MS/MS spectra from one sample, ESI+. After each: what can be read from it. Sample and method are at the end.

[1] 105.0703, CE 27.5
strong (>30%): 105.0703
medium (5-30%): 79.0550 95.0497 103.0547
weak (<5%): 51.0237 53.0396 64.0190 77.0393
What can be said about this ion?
Ion formula C8H9+; adduct and structure open. Estimated probability 1.00.
Assigned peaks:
  53.0396 = C4H5+ (C4H4 lost)
  77.0393 = C6H5+ (C2H4 lost)
  79.0550 = C6H7+ (C2H2 lost)
  105.0703 = C8H9+ (precursor)

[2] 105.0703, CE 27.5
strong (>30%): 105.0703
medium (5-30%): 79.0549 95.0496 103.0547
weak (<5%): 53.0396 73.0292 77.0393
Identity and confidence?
Ion formula C8H9+; adduct and structure open. Estimated probability 1.00.
Assigned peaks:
  53.0396 = C4H5+ (C4H4 lost)
  77.0393 = C6H5+ (C2H4 lost)
  79.0549 = C6H7+ (C2H2 lost)
  105.0703 = C8H9+ (precursor)

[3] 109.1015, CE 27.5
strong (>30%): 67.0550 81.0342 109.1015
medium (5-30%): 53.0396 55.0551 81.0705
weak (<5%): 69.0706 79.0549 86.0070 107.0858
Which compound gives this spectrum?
Ion formula C8H13+; adduct and structure open. Estimated probability 1.00.
Assigned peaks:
  53.0396 = C4H5+ (C4H8 lost)
  55.0551 = C4H7+ (C4H6 lost)
  67.0550 = C5H7+ (C3H6 lost)
  79.0549 = C6H7+ (C2H6 lost)
  81.0705 = C6H9+ (C2H4 lost)
  109.1015 = C8H13+ (precursor)

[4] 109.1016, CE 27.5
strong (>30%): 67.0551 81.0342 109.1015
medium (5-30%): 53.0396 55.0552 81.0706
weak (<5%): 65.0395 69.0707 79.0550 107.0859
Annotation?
Ion formula C8H13+; adduct and structure open. Estimated probability 1.00.
Assigned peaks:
  53.0396 = C4H5+ (C4H8 lost)
  55.0552 = C4H7+ (C4H6 lost)
  67.0551 = C5H7+ (C3H6 lost)
  79.0550 = C6H7+ (C2H6 lost)
  81.0706 = C6H9+ (C2H4 lost)
  109.1015 = C8H13+ (precursor)

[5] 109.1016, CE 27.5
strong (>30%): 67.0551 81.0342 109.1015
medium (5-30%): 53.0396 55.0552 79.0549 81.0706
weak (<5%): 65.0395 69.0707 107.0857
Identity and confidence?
Ion formula C8H13+; adduct and structure open. Estimated probability 1.00.
Assigned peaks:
  53.0396 = C4H5+ (C4H8 lost)
  55.0552 = C4H7+ (C4H6 lost)
  67.0551 = C5H7+ (C3H6 lost)
  79.0549 = C6H7+ (C2H6 lost)
  81.0706 = C6H9+ (C2H4 lost)
  109.1015 = C8H13+ (precursor)

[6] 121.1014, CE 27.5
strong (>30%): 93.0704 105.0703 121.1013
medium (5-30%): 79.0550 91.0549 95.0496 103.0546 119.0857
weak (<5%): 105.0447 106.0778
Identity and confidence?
Ion formula C9H13+; adduct and structure open. Class: Benzene and substituted derivatives. Estimated probability 1.00.
Assigned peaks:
  79.0550 = C6H7+ (C3H6 lost)
  91.0549 = C7H7+ (C2H6 lost)
  93.0704 = C7H9+ (C2H4 lost)
  105.0703 = C8H9+ (CH4 lost)
  121.1013 = C9H13+ (precursor)

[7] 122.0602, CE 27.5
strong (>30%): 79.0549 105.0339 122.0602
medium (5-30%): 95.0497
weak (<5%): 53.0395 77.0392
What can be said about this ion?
Ion formula C7H8NO+; adduct and structure open. Class: Benzene and substituted derivatives. Estimated probability 1.00.
Assigned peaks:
  79.0549 = C6H7+ (HNCO lost)
  95.0497 = C6H7O+ (HCN lost)
  105.0339 = C7H5O+ (NH3 lost)
  122.0602 = C7H8NO+ (precursor)

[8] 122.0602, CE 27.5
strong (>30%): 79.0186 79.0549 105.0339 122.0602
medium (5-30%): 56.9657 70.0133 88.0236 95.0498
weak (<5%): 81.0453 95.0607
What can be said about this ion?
Ion formula C7H8NO+; adduct and structure open. Class: Benzene and substituted derivatives. Estimated probability 1.00.
Assigned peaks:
  79.0186 = C5H3O+ (C2H5N lost)
  79.0549 = C6H7+ (HNCO lost)
  95.0498 = C6H7O+ (HCN lost)
  105.0339 = C7H5O+ (NH3 lost)
  122.0602 = C7H8NO+ (precursor)

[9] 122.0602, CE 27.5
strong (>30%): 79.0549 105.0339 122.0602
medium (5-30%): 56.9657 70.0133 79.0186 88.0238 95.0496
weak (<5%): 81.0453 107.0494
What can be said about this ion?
Ion formula C7H8NO+; adduct and structure open. Class: Benzene and substituted derivatives. Estimated probability 1.00.
Assigned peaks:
  79.0186 = C5H3O+ (C2H5N lost)
  79.0549 = C6H7+ (HNCO lost)
  95.0496 = C6H7O+ (HCN lost)
  105.0339 = C7H5O+ (NH3 lost)
  122.0602 = C7H8NO+ (precursor)

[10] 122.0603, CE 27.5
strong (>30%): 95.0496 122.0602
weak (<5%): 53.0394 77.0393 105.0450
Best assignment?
Ion formula C7H8NO+; adduct and structure open. Estimated probability 1.00.
Assigned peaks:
  95.0496 = C6H7O+ (HCN lost)
  122.0602 = C7H8NO+ (precursor)

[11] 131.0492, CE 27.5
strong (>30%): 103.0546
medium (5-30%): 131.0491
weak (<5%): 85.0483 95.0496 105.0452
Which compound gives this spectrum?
Ion formula C9H7O+; adduct and structure open. Estimated probability 1.00.
Assigned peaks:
  103.0546 = C8H7+ (CO lost)
  131.0491 = C9H7O+ (precursor)
Candidates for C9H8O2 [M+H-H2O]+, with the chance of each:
  Cinnamic acid, O=C(O)C=Cc1ccccc1 0.30
  something else 0.70

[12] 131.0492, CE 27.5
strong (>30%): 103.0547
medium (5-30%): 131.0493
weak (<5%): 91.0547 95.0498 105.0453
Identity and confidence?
Ion formula C9H7O+; adduct and structure open. Estimated probability 1.00.
Assigned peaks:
  103.0547 = C8H7+ (CO lost)
  131.0493 = C9H7O+ (precursor)
Candidates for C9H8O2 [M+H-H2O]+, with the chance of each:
  Cinnamic acid, O=C(O)C=Cc1ccccc1 0.30
  something else 0.70

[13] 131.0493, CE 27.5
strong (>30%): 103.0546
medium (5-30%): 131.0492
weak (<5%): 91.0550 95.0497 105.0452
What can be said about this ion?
Ion formula C9H7O+; adduct and structure open. Estimated probability 1.00.
Assigned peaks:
  103.0546 = C8H7+ (CO lost)
  131.0492 = C9H7O+ (precursor)
Candidates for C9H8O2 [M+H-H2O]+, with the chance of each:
  Cinnamic acid, O=C(O)C=Cc1ccccc1 0.30
  something else 0.70

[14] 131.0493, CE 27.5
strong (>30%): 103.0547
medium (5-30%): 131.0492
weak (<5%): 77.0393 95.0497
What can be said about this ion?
Ion formula C9H7O+; adduct and structure open. Estimated probability 1.00.
Assigned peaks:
  103.0547 = C8H7+ (CO lost)
  131.0492 = C9H7O+ (precursor)
Candidates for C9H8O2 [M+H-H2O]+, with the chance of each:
  Cinnamic acid, O=C(O)C=Cc1ccccc1 0.30
  something else 0.70

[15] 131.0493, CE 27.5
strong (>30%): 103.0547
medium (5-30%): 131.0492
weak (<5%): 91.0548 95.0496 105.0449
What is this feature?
Ion formula C9H7O+; adduct and structure open. Estimated probability 1.00.
Assigned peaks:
  103.0547 = C8H7+ (CO lost)
  131.0492 = C9H7O+ (precursor)
Candidates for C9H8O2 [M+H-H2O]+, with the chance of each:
  Cinnamic acid, O=C(O)C=Cc1ccccc1 0.30
  something else 0.70

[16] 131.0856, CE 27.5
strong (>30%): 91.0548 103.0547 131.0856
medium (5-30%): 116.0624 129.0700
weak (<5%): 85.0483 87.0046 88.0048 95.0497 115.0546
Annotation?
Ion formula C10H11+; adduct and structure open. Estimated probability 1.00.
Assigned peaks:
  91.0548 = C7H7+ (C3H4 lost)
  103.0547 = C8H7+ (C2H4 lost)
  115.0546 = C9H7+ (CH4 lost)
  116.0624 = C9H8+•
  131.0856 = C10H11+ (precursor)

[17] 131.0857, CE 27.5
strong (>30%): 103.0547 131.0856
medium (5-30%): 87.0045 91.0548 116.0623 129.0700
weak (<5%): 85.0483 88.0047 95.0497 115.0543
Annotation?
Ion formula C10H11+; adduct and structure open. Estimated probability 1.00.
Assigned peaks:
  91.0548 = C7H7+ (C3H4 lost)
  103.0547 = C8H7+ (C2H4 lost)
  116.0623 = C9H8+•
  131.0856 = C10H11+ (precursor)

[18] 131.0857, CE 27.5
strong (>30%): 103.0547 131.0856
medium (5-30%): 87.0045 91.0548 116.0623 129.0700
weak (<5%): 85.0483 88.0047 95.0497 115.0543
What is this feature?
Ion formula C10H11+; adduct and structure open. Estimated probability 1.00.
Assigned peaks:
  91.0548 = C7H7+ (C3H4 lost)
  103.0547 = C8H7+ (C2H4 lost)
  116.0623 = C9H8+•
  131.0856 = C10H11+ (precursor)

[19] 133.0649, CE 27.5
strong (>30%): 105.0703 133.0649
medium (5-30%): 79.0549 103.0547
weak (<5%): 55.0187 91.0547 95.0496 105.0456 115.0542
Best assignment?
Ion formula C9H9O+; adduct and structure open. Estimated probability 1.00.
Assigned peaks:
  55.0187 = C3H3O+ (C6H6 lost)
  79.0549 = C6H7+ (C3H2O lost)
  103.0547 = C8H7+ (CH2O lost)
  105.0703 = C8H9+ (CO lost)
  133.0649 = C9H9O+ (precursor)

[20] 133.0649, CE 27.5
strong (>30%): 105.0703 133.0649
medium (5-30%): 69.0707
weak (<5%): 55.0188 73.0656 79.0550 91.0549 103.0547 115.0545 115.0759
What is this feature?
Ion formula C9H9O+; adduct and structure open. Estimated probability 1.00.
Assigned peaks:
  79.0550 = C6H7+ (C3H2O lost)
  103.0547 = C8H7+ (CH2O lost)
  105.0703 = C8H9+ (CO lost)
  133.0649 = C9H9O+ (precursor)

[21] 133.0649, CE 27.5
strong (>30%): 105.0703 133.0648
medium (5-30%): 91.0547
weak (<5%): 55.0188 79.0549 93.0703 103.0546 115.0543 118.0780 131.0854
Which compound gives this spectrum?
Ion formula C9H9O+; adduct and structure open. Estimated probability 1.00.
Assigned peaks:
  79.0549 = C6H7+ (C3H2O lost)
  91.0547 = C7H7+ (C2H2O lost)
  103.0546 = C8H7+ (CH2O lost)
  105.0703 = C8H9+ (CO lost)
  133.0648 = C9H9O+ (precursor)

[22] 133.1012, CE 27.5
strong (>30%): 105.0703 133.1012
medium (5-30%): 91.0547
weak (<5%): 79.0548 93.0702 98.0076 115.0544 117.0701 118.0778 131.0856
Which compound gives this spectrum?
Ion formula C10H13+; adduct and structure open. Estimated probability 1.00.
Assigned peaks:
  79.0548 = C6H7+ (C4H6 lost)
  91.0547 = C7H7+ (C3H6 lost)
  93.0702 = C7H9+ (C3H4 lost)
  105.0703 = C8H9+ (C2H4 lost)
  133.1012 = C10H13+ (precursor)

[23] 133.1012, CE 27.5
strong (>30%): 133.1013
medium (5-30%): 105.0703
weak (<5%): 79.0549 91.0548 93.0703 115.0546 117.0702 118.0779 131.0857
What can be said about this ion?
Ion formula C10H13+; adduct and structure open. Estimated probability 1.00.
Assigned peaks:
  91.0548 = C7H7+ (C3H6 lost)
  93.0703 = C7H9+ (C3H4 lost)
  105.0703 = C8H9+ (C2H4 lost)
  117.0702 = C9H9+ (CH4 lost)
  118.0779 = C9H10+•
  133.1013 = C10H13+ (precursor)

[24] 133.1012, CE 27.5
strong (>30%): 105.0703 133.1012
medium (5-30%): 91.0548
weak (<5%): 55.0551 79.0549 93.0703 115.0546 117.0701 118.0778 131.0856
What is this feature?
Ion formula C10H13+; adduct and structure open. Estimated probability 1.00.
Assigned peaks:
  79.0549 = C6H7+ (C4H6 lost)
  91.0548 = C7H7+ (C3H6 lost)
  93.0703 = C7H9+ (C3H4 lost)
  105.0703 = C8H9+ (C2H4 lost)
  117.0701 = C9H9+ (CH4 lost)
  133.1012 = C10H13+ (precursor)

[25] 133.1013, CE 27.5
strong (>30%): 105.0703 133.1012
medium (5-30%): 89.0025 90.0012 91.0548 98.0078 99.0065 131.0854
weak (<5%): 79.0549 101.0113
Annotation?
Ion formula C10H13+; adduct and structure open. Estimated probability 1.00.
Assigned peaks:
  79.0549 = C6H7+ (C4H6 lost)
  91.0548 = C7H7+ (C3H6 lost)
  105.0703 = C8H9+ (C2H4 lost)
  133.1012 = C10H13+ (precursor)

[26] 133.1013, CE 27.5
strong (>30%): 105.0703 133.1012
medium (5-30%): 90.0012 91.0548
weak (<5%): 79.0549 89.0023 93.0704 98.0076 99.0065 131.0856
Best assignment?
Ion formula C10H13+; adduct and structure open. Estimated probability 1.00.
Assigned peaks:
  79.0549 = C6H7+ (C4H6 lost)
  91.0548 = C7H7+ (C3H6 lost)
  93.0704 = C7H9+ (C3H4 lost)
  105.0703 = C8H9+ (C2H4 lost)
  133.1012 = C10H13+ (precursor)

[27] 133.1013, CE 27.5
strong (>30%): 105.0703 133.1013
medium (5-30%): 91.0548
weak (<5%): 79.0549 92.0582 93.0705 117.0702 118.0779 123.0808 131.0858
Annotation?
Ion formula C10H13+; adduct and structure open. Estimated probability 1.00.
Assigned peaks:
  79.0549 = C6H7+ (C4H6 lost)
  91.0548 = C7H7+ (C3H6 lost)
  93.0705 = C7H9+ (C3H4 lost)
  105.0703 = C8H9+ (C2H4 lost)
  117.0702 = C9H9+ (CH4 lost)
  133.1013 = C10H13+ (precursor)

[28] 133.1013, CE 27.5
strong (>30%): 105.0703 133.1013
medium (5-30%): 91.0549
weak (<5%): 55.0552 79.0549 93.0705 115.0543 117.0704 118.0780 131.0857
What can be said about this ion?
Ion formula C10H13+; adduct and structure open. Estimated probability 1.00.
Assigned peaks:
  79.0549 = C6H7+ (C4H6 lost)
  91.0549 = C7H7+ (C3H6 lost)
  93.0705 = C7H9+ (C3H4 lost)
  105.0703 = C8H9+ (C2H4 lost)
  117.0704 = C9H9+ (CH4 lost)
  133.1013 = C10H13+ (precursor)

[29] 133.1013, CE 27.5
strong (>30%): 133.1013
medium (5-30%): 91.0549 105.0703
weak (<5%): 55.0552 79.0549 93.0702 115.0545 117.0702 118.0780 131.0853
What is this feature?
Ion formula C10H13+; adduct and structure open. Estimated probability 1.00.
Assigned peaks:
  91.0549 = C7H7+ (C3H6 lost)
  105.0703 = C8H9+ (C2H4 lost)
  133.1013 = C10H13+ (precursor)

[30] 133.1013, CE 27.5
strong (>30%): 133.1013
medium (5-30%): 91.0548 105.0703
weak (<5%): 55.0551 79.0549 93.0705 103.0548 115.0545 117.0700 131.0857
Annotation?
Ion formula C10H13+; adduct and structure open. Estimated probability 1.00.
Assigned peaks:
  79.0549 = C6H7+ (C4H6 lost)
  91.0548 = C7H7+ (C3H6 lost)
  93.0705 = C7H9+ (C3H4 lost)
  105.0703 = C8H9+ (C2H4 lost)
  117.0700 = C9H9+ (CH4 lost)
  133.1013 = C10H13+ (precursor)

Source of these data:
Study organism: Taxus wallichiana var. chinensis
MS platform: Q Exactive
Project: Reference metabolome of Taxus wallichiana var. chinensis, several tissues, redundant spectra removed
